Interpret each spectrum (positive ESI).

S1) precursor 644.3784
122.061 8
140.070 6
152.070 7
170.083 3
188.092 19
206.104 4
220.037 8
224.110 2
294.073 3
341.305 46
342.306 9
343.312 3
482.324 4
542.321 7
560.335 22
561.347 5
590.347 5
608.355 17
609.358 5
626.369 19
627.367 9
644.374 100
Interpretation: Likely formula C29H58NO12P ([M+H]+, ion C29H59NO12P+). Estimated probability 0.92. Retention 8.8 min.
Peaks: 122.061 C7H8NO+; 140.070 C7H10NO2+; 152.070 C8H10NO2+; 170.083 C8H12NO3+; 188.092 C8H14NO4+; 206.104 C8H16NO5+; 220.037 C7H11NO5P+; 294.073 C10H17NO7P+; 341.305 C21H41O3+; 482.324 C23H49NO7P+ loss of C6H10O5; 560.335 C28H51NO8P+ loss of CH8O4; 590.347 C29H53NO9P+ loss of 3 H2O; 608.355 C29H55NO10P+ loss of 2 H2O; 626.369 C29H57NO11P+ loss of H2O; 644.374 C29H59NO12P+ (precursor)
Possible structures for C29H58NO12P [M+H]+ (probability): CCCCCCCCCCCCCCCCCC(=O)OCC(O)COP(=O)(O)OCCNCC1(O)OCC(O)C(O)C1O (29%); CCCCCCCCCCCCCCCCCC(=O)OC(CO)COP(=O)(O)OCCNCC1(O)OCC(O)C(O)C1O (17%); none of these (54%)

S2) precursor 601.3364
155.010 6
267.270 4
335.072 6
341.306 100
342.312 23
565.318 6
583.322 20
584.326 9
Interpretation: Lipid LPI 18:0 (C27H53O12P, [M+H]+); chains and positions are not fixed. Estimated probability 0.93. Retention 8.9 min.
Peaks: 155.010 C3H8O5P+; 341.306 C21H41O3+; 565.318 C27H50O10P+ loss of 2 H2O; 583.322 C27H52O11P+ loss of H2O

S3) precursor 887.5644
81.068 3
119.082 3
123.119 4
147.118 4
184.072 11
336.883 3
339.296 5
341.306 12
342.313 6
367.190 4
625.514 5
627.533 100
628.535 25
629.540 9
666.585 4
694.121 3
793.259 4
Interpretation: Likely formula C47H83O13P ([M+H]+, ion C47H84O13P+). Estimated probability 0.93. Retention 9.6 min.
Peaks: 341.306 C21H41O3+

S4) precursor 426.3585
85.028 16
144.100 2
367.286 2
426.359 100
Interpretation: Ion formula C25H48NO4+; adduct and structure open. Estimated probability 1.00. Retention 8.9 min.
Peaks: 85.028 C4H5O2+; 367.286 C22H39O4+ loss of C3H9N; 426.359 C25H48NO4+ (precursor)

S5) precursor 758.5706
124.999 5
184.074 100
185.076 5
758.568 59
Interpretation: Lipid: PC 34:2 (C42H80NO8P, [M+H]+). Retention 9.3 min.
Peaks: 184.074 C5H15NO4P+; 758.568 C42H81NO8P+ (precursor)

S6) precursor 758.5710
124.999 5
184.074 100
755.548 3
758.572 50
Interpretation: [M+H]+ of PC 34:2, C42H80NO8P (rule-based lipid annotation). Retention 8.8 min.
Peaks: 124.999 C2H6O4P+; 184.074 C5H15NO4P+; 758.572 C42H81NO8P+ (precursor)

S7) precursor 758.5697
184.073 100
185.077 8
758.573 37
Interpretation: [M+H]+ of PC 34:2, C42H80NO8P (rule-based lipid annotation). Retention 9.1 min.
Peaks: 184.073 C5H15NO4P+; 758.573 C42H81NO8P+ (precursor)

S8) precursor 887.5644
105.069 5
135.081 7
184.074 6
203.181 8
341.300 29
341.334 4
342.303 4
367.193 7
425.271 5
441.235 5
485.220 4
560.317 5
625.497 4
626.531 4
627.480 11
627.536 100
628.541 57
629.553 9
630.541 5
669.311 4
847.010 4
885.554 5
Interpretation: Likely formula C47H83O13P ([M+H]+, ion C47H84O13P+). Estimated probability 0.92. Retention 9.6 min.
Peaks: 105.069 C8H9+; 135.081 C9H11O+; 203.181 C15H23+; 367.193 C23H27O4+; 425.271 C27H37O4+; 627.536 C41H71O4+; 629.553 C41H73O4+

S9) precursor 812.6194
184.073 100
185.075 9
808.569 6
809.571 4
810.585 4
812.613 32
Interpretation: Lipid: PC 38:3 (C46H86NO8P, [M+H]+). Only the total of carbons and double bonds is known. Retention 9.6 min.
Peaks: 184.073 C5H15NO4P+; 812.613 C46H87NO8P+ (precursor)

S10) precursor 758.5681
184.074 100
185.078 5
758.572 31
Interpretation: PC 34:2, C42H80NO8P, [M+H]+; phosphatidylcholine by its class-specific fragments. Retention 9.3 min.
Peaks: 184.074 C5H15NO4P+; 758.572 C42H81NO8P+ (precursor)

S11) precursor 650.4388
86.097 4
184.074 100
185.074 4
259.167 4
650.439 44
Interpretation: Ion formula C33H65NO9P+; adduct and structure open. Class: Glycerophospholipids. Estimated probability 1.00. Retention 9.6 min.
Peaks: 184.074 C5H15NO4P+; 650.439 C33H65NO9P+ (precursor)

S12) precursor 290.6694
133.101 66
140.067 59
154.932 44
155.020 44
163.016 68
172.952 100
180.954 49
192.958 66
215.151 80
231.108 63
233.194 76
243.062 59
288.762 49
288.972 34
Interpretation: No annotation. Retention 9.1 min.

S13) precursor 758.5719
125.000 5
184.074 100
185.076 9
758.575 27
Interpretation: Lipid: PC 34:2 (C42H80NO8P, [M+H]+). Retention 8.7 min.
Peaks: 125.000 C2H6O4P+; 184.074 C5H15NO4P+; 758.575 C42H81NO8P+ (precursor)

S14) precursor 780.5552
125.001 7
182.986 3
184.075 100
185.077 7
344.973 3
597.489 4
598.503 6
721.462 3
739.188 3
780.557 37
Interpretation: Ion formula C42H80NNaO8P+; adduct and structure open. Class: Glycerophospholipids. Another ion of the same compound would help confirm this. Estimated probability 0.97. Retention 9.3 min.

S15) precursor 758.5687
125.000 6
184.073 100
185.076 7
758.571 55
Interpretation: Fragments are those of a phosphatidylcholine. Mass fits PC 34:2, C42H80NO8P, as [M+H]+. Retention 9.3 min.
Peaks: 125.000 C2H6O4P+; 184.073 C5H15NO4P+; 758.571 C42H81NO8P+ (precursor)

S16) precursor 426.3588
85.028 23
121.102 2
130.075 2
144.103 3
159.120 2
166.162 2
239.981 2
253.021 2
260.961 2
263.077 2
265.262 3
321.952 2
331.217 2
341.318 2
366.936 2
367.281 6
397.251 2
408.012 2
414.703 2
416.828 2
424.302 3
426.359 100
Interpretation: Ion formula C25H48NO4+; adduct and structure open. Estimated probability 0.99. Retention 8.9 min.
Peaks: 85.028 C4H5O2+; 121.102 C9H13+; 144.103 C7H14NO2+; 426.359 C25H48NO4+ (precursor)

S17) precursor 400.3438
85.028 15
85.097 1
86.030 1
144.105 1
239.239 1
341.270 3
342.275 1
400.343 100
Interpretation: Ion formula C23H46NO4+; adduct and structure open. Estimated probability 1.00. Retention 8.7 min.
Peaks: 85.028 C4H5O2+; 239.239 C16H31O+ loss of C7H15NO3; 341.270 C20H37O4+ loss of C3H9N; 400.343 C23H46NO4+ (precursor)

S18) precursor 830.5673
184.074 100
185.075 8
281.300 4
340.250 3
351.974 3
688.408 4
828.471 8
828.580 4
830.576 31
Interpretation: Lipid: PC 40:8 (C48H80NO8P, [M+H]+). Only the total of carbons and double bonds is known. Retention 9.3 min.
Peaks: 184.074 C5H15NO4P+; 830.576 C48H81NO8P+ (precursor)

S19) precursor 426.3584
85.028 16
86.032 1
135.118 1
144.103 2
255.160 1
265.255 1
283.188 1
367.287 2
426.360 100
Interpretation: Ion formula C25H48NO4+; adduct and structure open. Class: Fatty Acyls. Estimated probability 1.00. Retention 8.9 min.
Peaks: 85.028 C4H5O2+; 135.118 C10H15+; 144.103 C7H14NO2+; 255.160 C14H23O4+ loss of C11H25N; 367.287 C22H39O4+ loss of C3H9N; 426.360 C25H48NO4+ (precursor)

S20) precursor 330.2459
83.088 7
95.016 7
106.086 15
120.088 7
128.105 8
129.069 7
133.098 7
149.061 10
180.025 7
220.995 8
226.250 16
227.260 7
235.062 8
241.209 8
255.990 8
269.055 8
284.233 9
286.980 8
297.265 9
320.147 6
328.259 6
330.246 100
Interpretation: Unassigned. Retention 8.8 min.

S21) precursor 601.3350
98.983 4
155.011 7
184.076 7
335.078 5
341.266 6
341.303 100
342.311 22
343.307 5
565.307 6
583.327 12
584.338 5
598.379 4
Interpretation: Lipid LPI 18:0 (C27H53O12P, [M+H]+); chains and positions are not fixed. Estimated probability 0.91. Retention 8.9 min.
Peaks: 155.011 C3H8O5P+; 341.303 C21H41O3+; 583.327 C27H52O11P+ loss of H2O

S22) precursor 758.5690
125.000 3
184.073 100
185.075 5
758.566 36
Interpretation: Level 3: PC 34:2 | C42H80NO8P | [M+H]+. Retention 9.3 min.
Peaks: 184.073 C5H15NO4P+; 758.566 C42H81NO8P+ (precursor)

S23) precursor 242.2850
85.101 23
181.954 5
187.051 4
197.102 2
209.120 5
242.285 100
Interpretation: Ion formula C16H36N+; adduct and structure open. Estimated probability 1.00. Retention 8.9 min.
Peaks: 85.101 C6H13+ loss of C10H23N; 242.285 C16H36N+ (precursor)

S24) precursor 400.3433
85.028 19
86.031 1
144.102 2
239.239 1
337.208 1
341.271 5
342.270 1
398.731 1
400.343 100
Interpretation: [M+H]+ of CAR 16:0, C23H45NO4 (rule-based lipid annotation). Branching and the place of the chain on the backbone are not determined. Retention 8.7 min.
Peaks: 85.028 C4H5O2+; 144.102 C7H14NO2+; 239.239 C16H31O+ loss of C7H15NO3; 341.271 C20H37O4+ loss of C3H9N; 400.343 C23H46NO4+ (precursor)

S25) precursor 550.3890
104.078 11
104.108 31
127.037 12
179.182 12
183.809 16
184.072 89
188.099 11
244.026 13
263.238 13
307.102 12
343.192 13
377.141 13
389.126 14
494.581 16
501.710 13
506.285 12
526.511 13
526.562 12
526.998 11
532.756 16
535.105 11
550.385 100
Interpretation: Lipid: LPC 20:1 (C28H56NO7P, [M+H]+). Retention 9.3 min.
Peaks: 104.108 C5H14NO+; 263.238 C18H31O+; 550.385 C28H57NO7P+ (precursor)

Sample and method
Species: Mus musculus
Acquired on: Bruker impact HD (Q-TOF)
This injection: time: embryonic day 17.5; material: fetal liver
Project: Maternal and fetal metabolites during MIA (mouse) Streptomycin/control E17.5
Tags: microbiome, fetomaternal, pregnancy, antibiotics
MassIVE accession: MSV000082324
